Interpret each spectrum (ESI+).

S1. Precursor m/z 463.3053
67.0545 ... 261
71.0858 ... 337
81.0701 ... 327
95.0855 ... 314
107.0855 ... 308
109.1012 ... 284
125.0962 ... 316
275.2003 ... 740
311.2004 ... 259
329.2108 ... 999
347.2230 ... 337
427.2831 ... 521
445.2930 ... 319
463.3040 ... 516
Best ion formula, uncertain: C27H43O6+. Observed at 4.1 min.
Fragment ions: 67.0545 = C5H7+; 71.0858 = C5H11+; 81.0701 = C6H9+; 95.0855 = C7H11+; 107.0855 = C8H11+; 109.1012 = C8H13+; 125.0962 = C8H13O+; 275.2003 = C18H27O2+; 329.2108 = C21H29O3+; 347.2230 = C21H31O4+; 427.2831 = C27H39O4+ loss of 2 H2O; 445.2930 = C27H41O5+ loss of H2O; 463.3040 = C27H43O6+ (precursor)

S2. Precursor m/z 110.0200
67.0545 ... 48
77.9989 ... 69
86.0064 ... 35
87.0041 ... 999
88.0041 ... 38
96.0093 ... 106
Unknown. Observed at 4.3 min.

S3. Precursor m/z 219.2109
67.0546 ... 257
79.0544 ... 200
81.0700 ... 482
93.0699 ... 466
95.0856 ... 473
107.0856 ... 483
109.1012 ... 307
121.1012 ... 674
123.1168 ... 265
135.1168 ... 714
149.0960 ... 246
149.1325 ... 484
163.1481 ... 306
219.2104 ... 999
Ion formula C16H27+; adduct and structure open. Observed at 4.3 min.
Fragment ions: 67.0546 = C5H7+; 79.0544 = C6H7+; 81.0700 = C6H9+; 93.0699 = C7H9+; 95.0856 = C7H11+; 107.0856 = C8H11+; 109.1012 = C8H13+; 121.1012 = C9H13+ loss of C7H14; 123.1168 = C9H15+ loss of C7H12; 135.1168 = C10H15+ loss of C6H12; 149.1325 = C11H17+ loss of C5H10; 163.1481 = C12H19+ loss of C4H8; 219.2104 = C16H27+ (precursor)

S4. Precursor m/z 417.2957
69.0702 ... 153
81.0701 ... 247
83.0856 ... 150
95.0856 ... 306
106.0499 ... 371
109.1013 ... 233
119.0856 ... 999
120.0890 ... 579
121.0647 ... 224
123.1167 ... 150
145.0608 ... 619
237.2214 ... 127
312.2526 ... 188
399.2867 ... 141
Likely formula C21H40N2O6 ([M+H]+, ion C21H41N2O6+). Class: Carboxylic acids and derivatives. Observed at 4.2 min.
Chance of each structure for C21H40N2O6 [M+H]+: CCCCCCCCCCCCCC(O)CC(=O)NCC(=O)NC(CO)C(=O)O (in silico) (0.21); CC(C)CCCCCCCCCCC(O)CC(=O)NCC(=O)NC(CO)C(=O)O (in silico) (0.03); something else (0.76)
Fragment ions: 69.0702 = C5H9+; 81.0701 = C6H9+; 83.0856 = C6H11+; 95.0856 = C7H11+; 106.0499 = C3H8NO3+; 109.1013 = C8H13+; 119.0856 = C9H11+; 121.0647 = C8H9O+; 123.1167 = C9H15+; 145.0608 = C5H9N2O3+; 237.2214 = C16H29O+; 312.2526 = C18H34NO3+; 399.2867 = C21H39N2O5+ loss of H2O

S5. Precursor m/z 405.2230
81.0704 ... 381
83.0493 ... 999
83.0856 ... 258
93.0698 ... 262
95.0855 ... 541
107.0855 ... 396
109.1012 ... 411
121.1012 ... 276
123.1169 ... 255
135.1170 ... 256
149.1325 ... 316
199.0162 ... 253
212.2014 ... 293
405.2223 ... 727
Best ion formula, uncertain: C21H34NaO6+. Observed at 3.9 min.
Fragment ions: 81.0704 = C6H9+; 83.0493 = C5H7O+; 83.0856 = C6H11+; 93.0698 = C7H9+; 95.0855 = C7H11+; 107.0855 = C8H11+; 109.1012 = C8H13+; 121.1012 = C9H13+; 123.1169 = C9H15+; 135.1170 = C10H15+; 149.1325 = C11H17+; 405.2223 = C21H34NaO6+ (precursor)

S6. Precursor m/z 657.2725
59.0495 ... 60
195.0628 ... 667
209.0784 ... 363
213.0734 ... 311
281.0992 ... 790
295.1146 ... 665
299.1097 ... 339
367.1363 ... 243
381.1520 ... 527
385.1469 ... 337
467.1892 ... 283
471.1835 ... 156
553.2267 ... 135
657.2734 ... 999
Likely formula C29H46O15 ([M+Na]+, ion C29H46NaO15+). Class: Carboxylic acids and derivatives. Observed at 3.9 min.
Chance of each structure for C29H46O15 [M+Na]+: COC(=O)CC(C)OC(=O)CC(C)OC(=O)CC(C)OC(=O)CC(C)OC(=O)CC(C)OC(=O)CC(C)OC(=O)CC(C)O (in silico) (0.18); something else (0.82)
Fragment ions: 59.0495 = C3H7O+; 195.0628 = C8H12NaO4+; 209.0784 = C9H14NaO4+; 213.0734 = C8H14NaO5+; 281.0992 = C12H18NaO6+; 295.1146 = C13H20NaO6+; 299.1097 = C12H20NaO7+; 367.1363 = C16H24NaO8+; 381.1520 = C17H26NaO8+; 385.1469 = C16H26NaO9+; 657.2734 = C29H46NaO15+ (precursor)

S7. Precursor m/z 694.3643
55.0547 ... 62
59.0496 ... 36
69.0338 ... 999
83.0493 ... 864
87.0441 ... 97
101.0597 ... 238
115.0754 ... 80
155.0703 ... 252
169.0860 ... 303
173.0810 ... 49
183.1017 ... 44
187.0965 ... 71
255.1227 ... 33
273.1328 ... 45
Likely formula C32H52O15 ([M+NH4]+, ion C32H56NO15+). Class: Carboxylic acids and derivatives. Observed at 4.4 min.
Fragment ions: 55.0547 = C4H7+; 69.0338 = C4H5O+; 83.0493 = C5H7O+; 87.0441 = C4H7O2+; 101.0597 = C5H9O2+; 115.0754 = C6H11O2+; 155.0703 = C8H11O3+; 169.0860 = C9H13O3+; 173.0810 = C8H13O4+; 183.1017 = C10H15O3+; 187.0965 = C9H15O4+; 273.1328 = C13H21O6+

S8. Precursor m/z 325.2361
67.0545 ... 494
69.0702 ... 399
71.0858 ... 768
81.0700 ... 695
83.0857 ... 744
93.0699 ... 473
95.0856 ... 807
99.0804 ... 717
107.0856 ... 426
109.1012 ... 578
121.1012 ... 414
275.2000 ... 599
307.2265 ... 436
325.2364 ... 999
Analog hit: FA 18:2;O | [M+H]+ | delta +27.9949 | +CO. So [M+H]+ of C19H32O4. The formula is firmer than the structure. Observed at 4.2 min.
Fragment ions: 67.0545 = C5H7+; 69.0702 = C5H9+; 71.0858 = C5H11+; 81.0700 = C6H9+; 83.0857 = C6H11+; 93.0699 = C7H9+; 95.0856 = C7H11+; 99.0804 = C6H11O+; 107.0856 = C8H11+; 109.1012 = C8H13+; 121.1012 = C9H13+; 307.2265 = C19H31O3+ loss of H2O; 325.2364 = C19H33O4+ (precursor)

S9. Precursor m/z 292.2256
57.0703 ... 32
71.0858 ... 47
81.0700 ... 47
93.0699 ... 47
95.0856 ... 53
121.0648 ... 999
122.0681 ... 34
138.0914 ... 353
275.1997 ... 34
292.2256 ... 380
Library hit: N-[2-(4-hydroxyphenyl)ethyl]decanamide; C18H29NO2; [M+H]+; CCCCCCCCCC(=O)NCCc1ccc(O)cc1. Class: Benzenoids > Phenols. Observed at 4.0 min.
Fragment ions: 57.0703 = C4H9+ (piece *CCCC); 71.0858 = C5H11+ (piece *CCCCC); 81.0700 = C6H9+; 93.0699 = C7H9+; 95.0856 = C7H11+; 121.0648 = C8H9O+ (piece *CCc1ccc(O)cc1); 138.0914 = C8H12NO+ (piece *NCCc1ccc(O)cc1); 292.2256 = C18H30NO2+ (precursor)

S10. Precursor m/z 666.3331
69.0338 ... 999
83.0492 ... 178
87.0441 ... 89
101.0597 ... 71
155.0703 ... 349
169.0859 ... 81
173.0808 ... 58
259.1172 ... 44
Likely formula C30H48O15 ([M+NH4]+, ion C30H52NO15+). Class: Carboxylic acids and derivatives. Observed at 4.1 min.
Fragment ions: 69.0338 = C4H5O+; 83.0492 = C5H7O+; 87.0441 = C4H7O2+; 101.0597 = C5H9O2+; 155.0703 = C8H11O3+; 169.0859 = C9H13O3+; 173.0808 = C8H13O4+; 259.1172 = C12H19O6+

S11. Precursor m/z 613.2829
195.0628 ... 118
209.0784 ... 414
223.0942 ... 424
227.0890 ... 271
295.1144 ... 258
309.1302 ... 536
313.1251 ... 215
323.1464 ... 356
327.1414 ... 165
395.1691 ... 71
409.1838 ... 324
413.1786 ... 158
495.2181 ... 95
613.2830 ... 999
Likely formula C28H46O13 ([M+Na]+, ion C28H46NaO13+). Observed at 4.2 min.
Fragment ions: 195.0628 = C8H12NaO4+; 209.0784 = C9H14NaO4+; 223.0942 = C10H16NaO4+; 227.0890 = C9H16NaO5+; 295.1144 = C13H20NaO6+; 309.1302 = C14H22NaO6+; 313.1251 = C13H22NaO7+; 323.1464 = C15H24NaO6+; 327.1414 = C14H24NaO7+; 495.2181 = C23H36NaO10+; 613.2830 = C28H46NaO13+ (precursor)

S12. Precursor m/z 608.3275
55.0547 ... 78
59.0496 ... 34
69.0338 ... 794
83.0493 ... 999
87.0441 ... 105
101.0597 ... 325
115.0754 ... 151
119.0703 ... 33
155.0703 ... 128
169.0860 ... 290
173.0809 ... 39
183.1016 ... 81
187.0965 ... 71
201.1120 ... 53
Likely formula C28H46O13 ([M+NH4]+, ion C28H50NO13+). Class: Carboxylic acids and derivatives. Observed at 4.2 min.
Fragment ions: 55.0547 = C4H7+; 69.0338 = C4H5O+; 83.0493 = C5H7O+; 87.0441 = C4H7O2+; 101.0597 = C5H9O2+; 115.0754 = C6H11O2+; 155.0703 = C8H11O3+; 169.0860 = C9H13O3+; 183.1016 = C10H15O3+; 187.0965 = C9H15O4+; 201.1120 = C10H17O4+

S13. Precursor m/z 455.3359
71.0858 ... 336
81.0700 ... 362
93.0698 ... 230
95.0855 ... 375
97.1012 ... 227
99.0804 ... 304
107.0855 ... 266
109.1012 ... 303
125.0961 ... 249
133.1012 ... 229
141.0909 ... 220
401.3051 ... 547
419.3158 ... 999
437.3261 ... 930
Formula C26H46O6 ([M+H]+), rings plus double bonds: 4. No structure assigned. Observed at 4.1 min.
Fragment ions: 71.0858 = C5H11+; 81.0700 = C6H9+; 93.0698 = C7H9+; 95.0855 = C7H11+; 97.1012 = C7H13+; 99.0804 = C6H11O+; 107.0855 = C8H11+; 109.1012 = C8H13+; 125.0961 = C8H13O+; 133.1012 = C10H13+; 141.0909 = C8H13O2+; 401.3051 = C26H41O3+ loss of 3 H2O; 419.3158 = C26H43O4+ loss of 2 H2O; 437.3261 = C26H45O5+ loss of H2O

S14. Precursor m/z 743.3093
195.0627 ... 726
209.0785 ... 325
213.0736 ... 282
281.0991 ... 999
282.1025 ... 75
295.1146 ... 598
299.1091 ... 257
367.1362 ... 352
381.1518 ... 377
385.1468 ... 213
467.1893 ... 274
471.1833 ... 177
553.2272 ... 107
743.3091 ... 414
Likely formula C33H52O17 ([M+Na]+, ion C33H52NaO17+). Class: Carboxylic acids and derivatives. Observed at 4.1 min.
Chance of each structure for C33H52O17 [M+Na]+: COC(=O)CC(C)OC(=O)CC(C)OC(=O)CC(C)OC(=O)CC(C)OC(=O)CC(C)OC(=O)CC(C)OC(=O)CC(C)OC(=O)CC(C)O (in silico) (0.16); something else (0.84)
Fragment ions: 195.0627 = C8H12NaO4+; 209.0785 = C9H14NaO4+; 213.0736 = C8H14NaO5+; 281.0991 = C12H18NaO6+; 295.1146 = C13H20NaO6+; 299.1091 = C12H20NaO7+; 367.1362 = C16H24NaO8+; 381.1518 = C17H26NaO8+; 385.1468 = C16H26NaO9+; 471.1833 = C20H32NaO11+; 743.3091 = C33H52NaO17+ (precursor)

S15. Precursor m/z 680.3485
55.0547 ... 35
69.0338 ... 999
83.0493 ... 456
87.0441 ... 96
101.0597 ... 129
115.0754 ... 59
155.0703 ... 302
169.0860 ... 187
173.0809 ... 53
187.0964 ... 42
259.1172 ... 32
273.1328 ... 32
Likely formula C31H50O15 ([M+NH4]+, ion C31H54NO15+). Class: Carboxylic acids and derivatives. Observed at 4.2 min.
Fragment ions: 69.0338 = C4H5O+; 83.0493 = C5H7O+; 87.0441 = C4H7O2+; 101.0597 = C5H9O2+; 115.0754 = C6H11O2+; 155.0703 = C8H11O3+; 169.0860 = C9H13O3+; 173.0809 = C8H13O4+; 187.0964 = C9H15O4+

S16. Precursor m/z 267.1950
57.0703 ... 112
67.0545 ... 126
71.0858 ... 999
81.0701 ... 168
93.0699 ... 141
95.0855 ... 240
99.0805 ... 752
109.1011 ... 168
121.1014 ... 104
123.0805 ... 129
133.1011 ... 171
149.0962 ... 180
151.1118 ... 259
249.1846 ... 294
Level 3: related to FA 18:2;O, with -C2H6 (-30.0470 Da). Ion C16H27O3+, neutral C16H26O3. The formula is firmer than the structure. Observed at 4.1 min.
Fragment ions: 57.0703 = C4H9+; 67.0545 = C5H7+; 71.0858 = C5H11+; 81.0701 = C6H9+; 93.0699 = C7H9+; 95.0855 = C7H11+; 99.0805 = C6H11O+; 109.1011 = C8H13+; 121.1014 = C9H13+; 123.0805 = C8H11O+; 133.1011 = C10H13+; 151.1118 = C10H15O+; 249.1846 = C16H25O2+ loss of H2O

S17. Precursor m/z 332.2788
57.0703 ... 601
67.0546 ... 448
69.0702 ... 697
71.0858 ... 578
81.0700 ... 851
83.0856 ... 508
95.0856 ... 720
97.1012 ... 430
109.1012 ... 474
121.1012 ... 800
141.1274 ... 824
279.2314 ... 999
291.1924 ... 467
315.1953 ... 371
Best ion formula, uncertain: C18H38NO4+. Observed at 4.3 min.
Fragment ions: 57.0703 = C4H9+; 67.0546 = C5H7+; 69.0702 = C5H9+; 71.0858 = C5H11+; 81.0700 = C6H9+; 83.0856 = C6H11+; 95.0856 = C7H11+; 97.1012 = C7H13+; 109.1012 = C8H13+; 121.1012 = C9H13+; 141.1274 = C9H17O+; 279.2314 = C18H31O2+ loss of 2 H2O + NH3

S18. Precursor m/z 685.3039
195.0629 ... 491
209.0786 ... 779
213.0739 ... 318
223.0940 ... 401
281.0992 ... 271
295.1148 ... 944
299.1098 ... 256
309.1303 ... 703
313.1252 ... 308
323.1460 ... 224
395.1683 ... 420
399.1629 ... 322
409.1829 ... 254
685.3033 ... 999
Likely formula C31H50O15 ([M+Na]+, ion C31H50NaO15+). Observed at 4.2 min.
Fragment ions: 195.0629 = C8H12NaO4+; 209.0786 = C9H14NaO4+; 213.0739 = C8H14NaO5+; 223.0940 = C10H16NaO4+; 281.0992 = C12H18NaO6+; 295.1148 = C13H20NaO6+; 299.1098 = C12H20NaO7+; 309.1303 = C14H22NaO6+; 313.1252 = C13H22NaO7+; 323.1460 = C15H24NaO6+; 409.1829 = C19H30NaO8+; 685.3033 = C31H50NaO15+ (precursor)

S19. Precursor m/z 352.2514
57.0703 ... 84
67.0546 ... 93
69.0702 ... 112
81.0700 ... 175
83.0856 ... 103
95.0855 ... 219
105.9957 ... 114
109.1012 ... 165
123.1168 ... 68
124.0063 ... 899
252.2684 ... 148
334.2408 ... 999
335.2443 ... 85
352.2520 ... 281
Likely formula C17H37NO4S ([M+H]+, ion C17H38NO4S+). Class: Organic sulfonic acids and derivatives. Observed at 3.9 min.
Chance of each structure for C17H37NO4S [M+H]+: Capnine, CC(C)CCCCCCCCCCCC(O)C(N)CS(=O)(=O)O (0.30); CCCCCCCCCCCCCCC(O)C(N)CS(=O)(=O)O (in silico) (0.08); something else (0.62)
Fragment ions: 57.0703 = C4H9+; 67.0546 = C5H7+; 69.0702 = C5H9+; 81.0700 = C6H9+; 83.0856 = C6H11+; 95.0855 = C7H11+; 105.9957 = C2H4NO2S+; 109.1012 = C8H13+; 123.1168 = C9H15+; 124.0063 = C2H6NO3S+; 252.2684 = C17H34N+ loss of H4O4S; 334.2408 = C17H36NO3S+ loss of H2O; 352.2520 = C17H38NO4S+ (precursor)

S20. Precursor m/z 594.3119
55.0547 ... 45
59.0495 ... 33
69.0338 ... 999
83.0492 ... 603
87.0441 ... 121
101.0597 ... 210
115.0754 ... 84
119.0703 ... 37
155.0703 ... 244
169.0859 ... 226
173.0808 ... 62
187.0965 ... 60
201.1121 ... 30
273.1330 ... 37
Likely formula C27H44O13 ([M+NH4]+, ion C27H48NO13+). Class: Carboxylic acids and derivatives. Observed at 4.0 min.
Fragment ions: 55.0547 = C4H7+; 69.0338 = C4H5O+; 83.0492 = C5H7O+; 87.0441 = C4H7O2+; 101.0597 = C5H9O2+; 115.0754 = C6H11O2+; 155.0703 = C8H11O3+; 169.0859 = C9H13O3+; 173.0808 = C8H13O4+; 187.0965 = C9H15O4+

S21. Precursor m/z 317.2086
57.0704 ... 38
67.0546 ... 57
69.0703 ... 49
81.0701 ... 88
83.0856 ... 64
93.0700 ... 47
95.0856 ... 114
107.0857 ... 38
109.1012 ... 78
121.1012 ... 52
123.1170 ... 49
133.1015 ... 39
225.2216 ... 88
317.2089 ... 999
Ion formula C18H30NaO3+; adduct and structure open. Another ion of the same compound would help confirm this. Observed at 4.3 min.
Fragment ions: 57.0704 = C4H9+; 67.0546 = C5H7+; 69.0703 = C5H9+; 81.0701 = C6H9+; 83.0856 = C6H11+; 93.0700 = C7H9+; 95.0856 = C7H11+; 107.0857 = C8H11+; 109.1012 = C8H13+; 121.1012 = C9H13+; 123.1170 = C9H15+; 133.1015 = C10H13+; 225.2216 = C15H29O+ loss of C3HNaO2; 317.2089 = C18H30NaO3+ (precursor)

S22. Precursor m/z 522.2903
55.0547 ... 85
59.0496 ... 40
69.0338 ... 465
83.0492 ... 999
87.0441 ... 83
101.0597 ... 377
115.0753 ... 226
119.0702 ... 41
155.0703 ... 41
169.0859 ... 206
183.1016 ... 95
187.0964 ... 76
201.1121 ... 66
Likely formula C24H40O11 ([M+NH4]+, ion C24H44NO11+). Class: Carboxylic acids and derivatives. Observed at 4.0 min.
Fragment ions: 55.0547 = C4H7+; 59.0496 = C3H7O+; 69.0338 = C4H5O+; 83.0492 = C5H7O+; 87.0441 = C4H7O2+; 101.0597 = C5H9O2+; 115.0753 = C6H11O2+; 119.0702 = C5H11O3+; 155.0703 = C8H11O3+; 169.0859 = C9H13O3+; 183.1016 = C10H15O3+; 187.0964 = C9H15O4+; 201.1121 = C10H17O4+

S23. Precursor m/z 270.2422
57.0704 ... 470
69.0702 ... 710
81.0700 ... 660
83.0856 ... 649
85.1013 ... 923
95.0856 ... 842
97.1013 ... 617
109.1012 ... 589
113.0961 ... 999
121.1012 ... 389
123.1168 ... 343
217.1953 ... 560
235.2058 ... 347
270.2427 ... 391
Ion formula C16H32NO2+; adduct and structure open. Observed at 4.0 min.
Fragment ions: 57.0704 = C4H9+; 69.0702 = C5H9+; 81.0700 = C6H9+; 83.0856 = C6H11+; 85.1013 = C6H13+; 95.0856 = C7H11+; 97.1013 = C7H13+; 109.1012 = C8H13+; 113.0961 = C7H13O+; 121.1012 = C9H13+; 123.1168 = C9H15+; 217.1953 = C16H25+ loss of 2 H2O + NH3; 235.2058 = C16H27O+ loss of H2O + NH3; 270.2427 = C16H32NO2+ (precursor)

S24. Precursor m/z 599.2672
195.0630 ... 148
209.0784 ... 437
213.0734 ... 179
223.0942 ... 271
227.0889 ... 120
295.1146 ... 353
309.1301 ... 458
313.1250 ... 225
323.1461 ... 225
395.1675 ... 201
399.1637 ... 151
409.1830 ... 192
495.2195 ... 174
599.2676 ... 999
Likely formula C27H44O13 ([M+Na]+, ion C27H44NaO13+). Observed at 4.0 min.
Fragment ions: 195.0630 = C8H12NaO4+; 209.0784 = C9H14NaO4+; 213.0734 = C8H14NaO5+; 223.0942 = C10H16NaO4+; 227.0889 = C9H16NaO5+; 295.1146 = C13H20NaO6+; 309.1301 = C14H22NaO6+; 313.1250 = C13H22NaO7+; 323.1461 = C15H24NaO6+; 395.1675 = C18H28NaO8+; 409.1830 = C19H30NaO8+; 495.2195 = C23H36NaO10+; 599.2676 = C27H44NaO13+ (precursor)

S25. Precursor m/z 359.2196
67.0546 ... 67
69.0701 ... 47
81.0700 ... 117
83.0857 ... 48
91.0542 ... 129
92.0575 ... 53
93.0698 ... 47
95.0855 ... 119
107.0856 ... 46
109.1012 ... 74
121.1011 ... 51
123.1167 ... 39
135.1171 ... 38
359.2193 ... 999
Likely formula C20H32O4 ([M+Na]+, ion C20H32NaO4+). Observed at 4.1 min.
Chance of each structure for C20H32O4 [M+Na]+: Prostaglandin A1, CCCCCC(O)C=CC1C=CC(=O)C1CCCCCCC(=O)O (0.26); CCCCCC=CCC=CCC1OOC1CC=CCCCC(=O)O (0.06); something else (0.68)
Fragment ions: 67.0546 = C5H7+; 69.0701 = C5H9+; 81.0700 = C6H9+; 83.0857 = C6H11+; 91.0542 = C7H7+; 93.0698 = C7H9+; 95.0855 = C7H11+; 107.0856 = C8H11+; 109.1012 = C8H13+; 121.1011 = C9H13+; 123.1167 = C9H15+; 135.1171 = C10H15+; 359.2193 = C20H32NaO4+ (precursor)

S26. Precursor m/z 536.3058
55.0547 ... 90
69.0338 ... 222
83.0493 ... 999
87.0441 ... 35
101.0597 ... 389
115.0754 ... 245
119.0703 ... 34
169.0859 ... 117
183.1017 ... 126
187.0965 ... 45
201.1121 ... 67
Likely formula C25H42O11 ([M+NH4]+, ion C25H46NO11+). Class: Carboxylic acids and derivatives. Observed at 4.2 min.
Fragment ions: 55.0547 = C4H7+; 69.0338 = C4H5O+; 83.0493 = C5H7O+; 101.0597 = C5H9O2+; 115.0754 = C6H11O2+; 169.0859 = C9H13O3+; 183.1017 = C10H15O3+; 187.0965 = C9H15O4+; 201.1121 = C10H17O4+

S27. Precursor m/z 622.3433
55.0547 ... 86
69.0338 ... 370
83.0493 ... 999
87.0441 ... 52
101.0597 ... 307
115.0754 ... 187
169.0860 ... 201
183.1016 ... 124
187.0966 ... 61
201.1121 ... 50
Likely formula C29H48O13 ([M+NH4]+, ion C29H52NO13+). Class: Carboxylic acids and derivatives. Observed at 4.4 min.
Fragment ions: 55.0547 = C4H7+; 69.0338 = C4H5O+; 83.0493 = C5H7O+; 87.0441 = C4H7O2+; 101.0597 = C5H9O2+; 115.0754 = C6H11O2+; 169.0860 = C9H13O3+; 183.1016 = C10H15O3+; 187.0966 = C9H15O4+; 201.1121 = C10H17O4+

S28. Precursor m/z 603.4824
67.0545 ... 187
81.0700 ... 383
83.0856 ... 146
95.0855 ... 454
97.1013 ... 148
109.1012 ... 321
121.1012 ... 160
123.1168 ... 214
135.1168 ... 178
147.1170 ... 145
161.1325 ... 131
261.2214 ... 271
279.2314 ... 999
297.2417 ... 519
Likely formula C34H66O8 ([M+H]+, ion C34H67O8+). Class: Fatty Acyls. Observed at 4.3 min.
Fragment ions: 67.0545 = C5H7+; 81.0700 = C6H9+; 83.0856 = C6H11+; 95.0855 = C7H11+; 97.1013 = C7H13+; 109.1012 = C8H13+; 121.1012 = C9H13+; 123.1168 = C9H15+; 135.1168 = C10H15+; 147.1170 = C11H15+; 161.1325 = C12H17+; 261.2214 = C18H29O+; 279.2314 = C18H31O2+; 297.2417 = C18H33O3+

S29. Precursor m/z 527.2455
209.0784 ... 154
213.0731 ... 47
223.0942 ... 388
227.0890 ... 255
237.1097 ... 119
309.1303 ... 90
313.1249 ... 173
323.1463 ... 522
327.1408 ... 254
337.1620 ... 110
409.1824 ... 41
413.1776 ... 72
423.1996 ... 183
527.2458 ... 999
Likely formula C24H40O11 ([M+Na]+, ion C24H40NaO11+). Observed at 4.0 min.
Fragment ions: 209.0784 = C9H14NaO4+; 213.0731 = C8H14NaO5+; 223.0942 = C10H16NaO4+; 227.0890 = C9H16NaO5+; 237.1097 = C11H18NaO4+; 309.1303 = C14H22NaO6+; 313.1249 = C13H22NaO7+; 323.1463 = C15H24NaO6+; 327.1408 = C14H24NaO7+; 337.1620 = C16H26NaO6+; 409.1824 = C19H30NaO8+; 413.1776 = C18H30NaO9+; 527.2458 = C24H40NaO11+ (precursor)

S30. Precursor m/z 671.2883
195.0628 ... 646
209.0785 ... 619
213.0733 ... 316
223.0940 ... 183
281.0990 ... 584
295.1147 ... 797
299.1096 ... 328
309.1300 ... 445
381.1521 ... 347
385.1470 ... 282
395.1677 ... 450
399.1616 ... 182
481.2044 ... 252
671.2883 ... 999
Likely formula C30H48O15 ([M+Na]+, ion C30H48NaO15+). Class: Carboxylic acids and derivatives. Observed at 4.1 min.
Fragment ions: 195.0628 = C8H12NaO4+; 209.0785 = C9H14NaO4+; 213.0733 = C8H14NaO5+; 223.0940 = C10H16NaO4+; 281.0990 = C12H18NaO6+; 295.1147 = C13H20NaO6+; 299.1096 = C12H20NaO7+; 309.1300 = C14H22NaO6+; 381.1521 = C17H26NaO8+; 385.1470 = C16H26NaO9+; 395.1677 = C18H28NaO8+; 399.1616 = C17H28NaO9+; 671.2883 = C30H48NaO15+ (precursor)

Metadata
Source given for the study: environmental samples
Mass spectrometer: Q Exactive
Study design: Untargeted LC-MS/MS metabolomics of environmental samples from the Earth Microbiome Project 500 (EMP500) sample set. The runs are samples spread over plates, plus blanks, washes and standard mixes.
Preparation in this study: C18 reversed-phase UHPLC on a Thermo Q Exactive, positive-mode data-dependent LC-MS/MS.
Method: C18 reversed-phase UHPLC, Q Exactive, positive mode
Study: EMP 500 Metabolomics
Keywords: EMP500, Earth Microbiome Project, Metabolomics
